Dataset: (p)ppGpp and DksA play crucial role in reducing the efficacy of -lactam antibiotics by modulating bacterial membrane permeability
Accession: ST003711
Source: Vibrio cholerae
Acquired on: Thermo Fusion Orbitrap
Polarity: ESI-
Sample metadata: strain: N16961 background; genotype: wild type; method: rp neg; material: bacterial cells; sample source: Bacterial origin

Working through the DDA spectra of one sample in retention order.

{"id": 3427, "parent_mz": 183.0663, "precursor_charge": "1-", "retention_time_s": 358, "ce": 35, "mass": [75.9577, 94.9167, 97.0655, 110.0367, 121.0658, 124.0525, 128.0963, 139.0761, 161.7959], "intensity": [15, 21, 23, 20, 26, 32, 17, 100, 15], "label": ["", "", "C6H9O- (C3H2O3 lost)", "C6H6O2-•", "C8H9O- (CH2O3 lost)", "C7H8O2-•", "", "C8H11O2- (CO2 lost)", ""]}
Result: Likely formula C9H12O4 ([M-H]-, ion C9H11O4-). Confidence 0.95.

{"id": 3527, "parent_mz": 183.0662, "precursor_charge": "1-", "retention_time_s": 369, "ce": 35, "mass": [94.9169, 97.0654, 102.0376, 110.0372, 121.0654, 139.0760], "intensity": [28, 30, 20, 29, 34, 100], "label": ["", "C6H9O- (C3H2O3 lost)", "", "C6H6O2-•", "C8H9O- (CH2O3 lost)", "C8H11O2- (CO2 lost)"]}
Result: Likely formula C9H12O4 ([M-H]-, ion C9H11O4-). Confidence 0.97.

{"id": 3897, "parent_mz": 89.0243, "precursor_charge": "1-", "retention_time_s": 407, "ce": 35, "mass": [55.8907, 59.0134, 89.0241], "intensity": [14, 15, 100], "label": ["", "C2H3O2- (CH2O lost)", "C3H5O3- (precursor)"]}
Result: Ion formula C3H5O3-; adduct and structure open. May be an in-source fragment. Confidence 0.95.

{"id": 4203, "parent_mz": 358.1986, "precursor_charge": "1-", "retention_time_s": 439, "ce": 35, "mass": [61.9880, 99.0034, 128.0348, 130.0868, 137.8818, 185.1657, 191.0231, 209.0932, 229.1556, 242.2073, 319.7368, 340.1874, 358.1990], "intensity": [23, 18, 34, 72, 18, 36, 19, 26, 28, 19, 17, 18, 100], "label": ["", "", "C5H6NO3-", "C6H12NO2-", "", "C10H21N2O- (C6H7NO5 lost)", "C9H5NO4-•", "C10H13N2O3- (C6H15NO3 lost)", "C11H21N2O3- (C5H7NO3 lost)", "", "", "C16H26N3O5- (H2O lost)", "C16H28N3O6- (precursor)"]}
Result: Ion formula C16H28N3O6-; adduct and structure open. Confidence 0.99.

{"id": 4347, "parent_mz": 226.9949, "precursor_charge": "1-", "retention_time_s": 454, "ce": 35, "mass": [59.0007, 83.0557, 92.9955, 102.9883, 130.9834, 142.9924, 158.9781, 162.9983], "intensity": [13, 13, 97, 36, 95, 100, 41, 38], "label": ["", "", "C3F3- (C2H2F4O2 lost)", "", "", "C4F5- (CH2F2O2 lost)", "", "C4HF6- (CHFO2 lost)"]}
Result: Ion formula C5H2F7O2-; adduct and structure open. Confidence 0.99.

{"id": 4400, "parent_mz": 226.9949, "precursor_charge": "1-", "retention_time_s": 459, "ce": 35, "mass": [92.9955, 102.9882, 130.9832, 142.9922, 158.9781, 162.9983, 166.9923], "intensity": [95, 46, 96, 100, 34, 54, 13], "label": ["C3F3- (C2H2F4O2 lost)", "", "", "C4F5- (CH2F2O2 lost)", "", "C4HF6- (CHFO2 lost)", ""]}
Result: Ion formula C5H2F7O2-; adduct and structure open. Confidence 0.99.

{"id": 4457, "parent_mz": 112.9854, "precursor_charge": "1-", "retention_time_s": 466, "ce": 35, "mass": [68.9955, 112.9853], "intensity": [100, 2], "label": ["CF3- (CO2 lost)", "C2F3O2- (precursor)"]}
Result: Ion formula C2F3O2-; adduct and structure open. Class: Carboxylic acids and derivatives. May be an in-source fragment. Confidence 0.97.

{"id": 4501, "parent_mz": 226.9949, "precursor_charge": "1-", "retention_time_s": 470, "ce": 35, "mass": [92.9954, 100.0136, 102.9882, 130.9832, 142.9922, 158.9781, 162.9983, 200.0186], "intensity": [100, 12, 42, 80, 100, 46, 54, 13], "label": ["C3F3- (C2H2F4O2 lost)", "C5H2F2-•", "", "", "C4F5- (CH2F2O2 lost)", "", "C4HF6- (CHFO2 lost)", ""]}
Result: Ion formula C5H2F7O2-; adduct and structure open. Confidence 0.99.
